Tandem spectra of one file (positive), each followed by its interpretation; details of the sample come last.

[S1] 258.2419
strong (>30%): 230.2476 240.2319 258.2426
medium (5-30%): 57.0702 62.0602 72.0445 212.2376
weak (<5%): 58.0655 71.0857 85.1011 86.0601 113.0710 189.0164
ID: Ion C15H32NO2+, likely [M+H]+ of C15H31NO2; structure open. Class: Carboxylic acids and derivatives. tR 7.2 min.
Peak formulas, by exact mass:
  m/z 57.0702 C4H9+
  m/z 62.0602 C2H8NO+
  m/z 72.0445 C3H6NO+
  m/z 212.2376 C14H30N+ (CH2O2 lost)
  m/z 230.2476 C14H32NO+ (CO lost)
  m/z 240.2319 C15H30NO+ (H2O lost)
  m/z 258.2426 C15H32NO2+ (precursor)
Possible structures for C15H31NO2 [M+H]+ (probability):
  CCCCCCCCCCCCN(C=O)CCO (in silico), p=0.20
  other, p=0.80

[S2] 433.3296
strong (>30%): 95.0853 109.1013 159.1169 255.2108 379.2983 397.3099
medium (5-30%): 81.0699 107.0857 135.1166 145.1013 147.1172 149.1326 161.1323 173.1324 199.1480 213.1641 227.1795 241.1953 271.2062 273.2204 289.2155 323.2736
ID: Composition C27H45O4+; not identified further. Class: Steroids and steroid derivatives. tR 7.2 min.
Peak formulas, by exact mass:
  m/z 81.0699 C6H9+
  m/z 95.0853 C7H11+
  m/z 107.0857 C8H11+
  m/z 109.1013 C8H13+
  m/z 135.1166 C10H15+
  m/z 145.1013 C11H13+
  m/z 147.1172 C11H15+
  m/z 149.1326 C11H17+
  m/z 159.1169 C12H15+
  m/z 161.1323 C12H17+
  m/z 173.1324 C13H17+
  m/z 199.1480 C15H19+
  m/z 213.1641 C16H21+
  m/z 227.1795 C17H23+
  m/z 241.1953 C18H25+
  m/z 255.2108 C19H27+
  m/z 271.2062 C19H27O+
  m/z 273.2204 C19H29O+
  m/z 289.2155 C19H29O2+
  m/z 323.2736 C24H35+
  m/z 379.2983 C27H39O+ (3 H2O lost)
  m/z 397.3099 C27H41O2+ (2 H2O lost)

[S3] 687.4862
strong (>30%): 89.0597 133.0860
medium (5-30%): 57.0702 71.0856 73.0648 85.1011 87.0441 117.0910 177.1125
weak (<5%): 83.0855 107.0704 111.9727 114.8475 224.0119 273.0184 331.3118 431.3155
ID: Composition C34H71O13+; not identified further. tR 7.2 min.
Peak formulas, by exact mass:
  m/z 57.0702 C4H9+
  m/z 71.0856 C5H11+
  m/z 73.0648 C4H9O+
  m/z 85.1011 C6H13+
  m/z 87.0441 C4H7O2+
  m/z 89.0597 C4H9O2+
  m/z 117.0910 C6H13O2+
  m/z 133.0860 C6H13O3+
  m/z 177.1125 C8H17O4+

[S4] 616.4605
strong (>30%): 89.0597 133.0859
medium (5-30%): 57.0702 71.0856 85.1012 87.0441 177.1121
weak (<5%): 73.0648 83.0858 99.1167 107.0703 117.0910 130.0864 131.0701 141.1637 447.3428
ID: Ion C30H66NO11+, likely [M+NH4]+ of C30H62O11; structure open. tR 7.2 min.
Peak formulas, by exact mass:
  m/z 57.0702 C4H9+
  m/z 71.0856 C5H11+
  m/z 85.1012 C6H13+
  m/z 87.0441 C4H7O2+
  m/z 89.0597 C4H9O2+
  m/z 133.0859 C6H13O3+
  m/z 177.1121 C8H17O4+
Possible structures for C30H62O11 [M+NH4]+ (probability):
  CCCCCCCCCCOCCOCCOCCOCCOCCOCCOCCOCCOCCOCCO, p=0.46
  other, p=0.54

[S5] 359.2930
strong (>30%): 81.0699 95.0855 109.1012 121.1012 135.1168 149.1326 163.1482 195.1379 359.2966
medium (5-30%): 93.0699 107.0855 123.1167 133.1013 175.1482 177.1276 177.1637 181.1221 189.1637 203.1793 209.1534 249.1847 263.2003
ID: [M+H-H2O]+, C24H40O3, CC(CCC(=O)O)C1CCC2C3CCC4CC(O)CCC4(C)C3CCC12C, Lithocholic acid [level 2]. tR 7.3 min.
Peak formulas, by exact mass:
  m/z 81.0699 C6H9+
  m/z 93.0699 C7H9+
  m/z 95.0855 C7H11+
  m/z 107.0855 C8H11+
  m/z 109.1012 C8H13+
  m/z 121.1012 C9H13+
  m/z 123.1167 C9H15+
  m/z 133.1013 C10H13+
  m/z 135.1168 C10H15+
  m/z 149.1326 C11H17+
  m/z 163.1482 C12H19+
  m/z 175.1482 C13H19+
  m/z 177.1276 C12H17O+
  m/z 177.1637 C13H21+
  m/z 181.1221 C11H17O2+
  m/z 189.1637 C14H21+
  m/z 195.1379 C12H19O2+
  m/z 203.1793 C15H23+
  m/z 209.1534 C13H21O2+
  m/z 249.1847 C16H25O2+
  m/z 263.2003 C17H27O2+ (C7H12 lost)
  m/z 359.2966 C24H39O2+ (precursor)

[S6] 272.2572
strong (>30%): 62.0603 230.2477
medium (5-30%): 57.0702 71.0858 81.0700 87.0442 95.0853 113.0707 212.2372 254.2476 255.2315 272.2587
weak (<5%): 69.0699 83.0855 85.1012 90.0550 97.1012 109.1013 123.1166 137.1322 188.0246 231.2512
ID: Lipid: NAE 14:0 (C16H33NO2, [M+H]+). tR 7.3 min.
Peak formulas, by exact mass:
  m/z 57.0702 C4H9+
  m/z 62.0603 C2H8NO+
  m/z 71.0858 C5H11+
  m/z 81.0700 C6H9+
  m/z 87.0442 C4H7O2+
  m/z 95.0853 C7H11+
  m/z 109.1013 C8H13+
  m/z 212.2372 C14H30N+ (C2H4O2 lost)
  m/z 230.2477 C14H32NO+ (C2H2O lost)
  m/z 254.2476 C16H32NO+ (H2O lost)
  m/z 255.2315 C16H31O2+ (NH3 lost)
  m/z 272.2587 C16H34NO2+ (precursor)

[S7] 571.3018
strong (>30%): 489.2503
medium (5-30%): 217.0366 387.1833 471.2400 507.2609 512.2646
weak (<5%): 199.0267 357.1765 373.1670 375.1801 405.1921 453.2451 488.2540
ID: No confident match or formula. tR 7.4 min.

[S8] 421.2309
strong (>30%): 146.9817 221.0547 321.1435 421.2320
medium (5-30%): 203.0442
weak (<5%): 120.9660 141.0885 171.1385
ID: Ion C18H39NaO7P+, likely [M+Na]+ of C18H39O7P; structure open. tR 7.4 min.
Peak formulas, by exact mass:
  m/z 146.9817 C2H5NaO4P+
  m/z 203.0442 C6H13NaO4P+
  m/z 221.0547 C6H15NaO5P+
  m/z 321.1435 C12H27NaO6P+
  m/z 421.2320 C18H39NaO7P+ (precursor)
Possible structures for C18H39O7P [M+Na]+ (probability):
  Tri(butoxyethyl)phosphate, CCCCOCCOP(=O)(OCCOCCCC)OCCOCCCC, p=0.17
  other, p=0.83

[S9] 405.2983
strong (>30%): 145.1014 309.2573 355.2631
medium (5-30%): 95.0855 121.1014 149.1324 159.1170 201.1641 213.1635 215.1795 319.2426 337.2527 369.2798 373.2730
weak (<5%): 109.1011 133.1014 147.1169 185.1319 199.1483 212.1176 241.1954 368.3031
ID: methyl (3alpha)-3-hydroxy-12-oxocholan-24-oate, C25H40O4, [M+H]+, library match (level 2). SMILES COC(=O)CCC(C)C1CCC2C3CCC4CC(O)CCC4(C)C3CC(=O)C12C. tR 7.4 min.
Peak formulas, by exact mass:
  m/z 95.0855 C7H11+
  m/z 109.1011 C8H13+
  m/z 121.1014 C9H13+
  m/z 133.1014 C10H13+
  m/z 145.1014 C11H13+
  m/z 147.1169 C11H15+
  m/z 149.1324 C11H17+
  m/z 159.1170 C12H15+
  m/z 185.1319 C14H17+
  m/z 199.1483 C15H19+
  m/z 201.1641 C15H21+
  m/z 213.1635 C16H21+
  m/z 215.1795 C16H23+
  m/z 241.1954 C18H25+
  m/z 309.2573 C23H33+ (C2H8O4 lost)
  m/z 319.2426 C24H31+ (CH10O4 lost)
  m/z 337.2527 C24H33O+ (CH8O3 lost)
  m/z 355.2631 C24H35O2+ (CH6O2 lost)
  m/z 369.2798 C25H37O2+ (2 H2O lost)
  m/z 373.2730 C24H37O3+ (CH4O lost)

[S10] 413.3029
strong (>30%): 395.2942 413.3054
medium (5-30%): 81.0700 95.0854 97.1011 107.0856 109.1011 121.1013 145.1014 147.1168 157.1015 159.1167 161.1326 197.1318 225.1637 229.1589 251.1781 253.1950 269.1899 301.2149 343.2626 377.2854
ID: Composition C27H41O3+; not identified further. Class: Steroids and steroid derivatives. tR 7.4 min.
Peak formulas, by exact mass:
  m/z 81.0700 C6H9+
  m/z 95.0854 C7H11+
  m/z 97.1011 C7H13+
  m/z 107.0856 C8H11+
  m/z 109.1011 C8H13+
  m/z 121.1013 C9H13+
  m/z 145.1014 C11H13+
  m/z 147.1168 C11H15+
  m/z 157.1015 C12H13+
  m/z 159.1167 C12H15+
  m/z 161.1326 C12H17+
  m/z 197.1318 C15H17+
  m/z 225.1637 C17H21+
  m/z 229.1589 C16H21O+
  m/z 253.1950 C19H25+
  m/z 269.1899 C19H25O+
  m/z 343.2626 C23H35O2+ (C4H6O lost)
  m/z 395.2942 C27H39O2+ (H2O lost)
  m/z 413.3054 C27H41O3+ (precursor)

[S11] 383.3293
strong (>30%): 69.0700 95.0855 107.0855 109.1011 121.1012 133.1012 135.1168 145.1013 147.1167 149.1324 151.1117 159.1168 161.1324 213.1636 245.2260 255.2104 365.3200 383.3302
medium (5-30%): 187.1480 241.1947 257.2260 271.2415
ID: Composition C27H43O+; not identified further. tR 7.6 min.
Peak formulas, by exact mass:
  m/z 69.0700 C5H9+
  m/z 95.0855 C7H11+
  m/z 107.0855 C8H11+
  m/z 109.1011 C8H13+
  m/z 121.1012 C9H13+
  m/z 133.1012 C10H13+
  m/z 135.1168 C10H15+
  m/z 145.1013 C11H13+
  m/z 147.1167 C11H15+
  m/z 149.1324 C11H17+
  m/z 151.1117 C10H15O+
  m/z 159.1168 C12H15+
  m/z 161.1324 C12H17+
  m/z 187.1480 C14H19+
  m/z 213.1636 C16H21+
  m/z 241.1947 C18H25+
  m/z 245.2260 C18H29+
  m/z 255.2104 C19H27+
  m/z 257.2260 C19H29+
  m/z 271.2415 C20H31+
  m/z 365.3200 C27H41+ (H2O lost)
  m/z 383.3302 C27H43O+ (precursor)

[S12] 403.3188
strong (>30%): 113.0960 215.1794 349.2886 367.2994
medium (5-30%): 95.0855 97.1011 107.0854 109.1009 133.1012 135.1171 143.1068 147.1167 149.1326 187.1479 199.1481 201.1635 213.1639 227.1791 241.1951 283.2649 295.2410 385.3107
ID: Composition C26H43O3+; not identified further. tR 7.6 min.
Peak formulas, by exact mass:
  m/z 95.0855 C7H11+
  m/z 97.1011 C7H13+
  m/z 107.0854 C8H11+
  m/z 109.1009 C8H13+
  m/z 113.0960 C7H13O+
  m/z 133.1012 C10H13+
  m/z 135.1171 C10H15+
  m/z 143.1068 C8H15O2+
  m/z 147.1167 C11H15+
  m/z 149.1326 C11H17+
  m/z 187.1479 C14H19+
  m/z 199.1481 C15H19+
  m/z 201.1635 C15H21+
  m/z 213.1639 C16H21+
  m/z 215.1794 C16H23+
  m/z 227.1791 C17H23+
  m/z 241.1951 C18H25+
  m/z 349.2886 C26H37+ (3 H2O lost)
  m/z 367.2994 C26H39O+ (2 H2O lost)
  m/z 385.3107 C26H41O2+ (H2O lost)

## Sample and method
Organism or sample type: Felis chaus
Acquired on: Q Exactive
Material: feces
Extract: 50% methanol
Method: LC-MS/MS, Q Exactive, DDA
Study: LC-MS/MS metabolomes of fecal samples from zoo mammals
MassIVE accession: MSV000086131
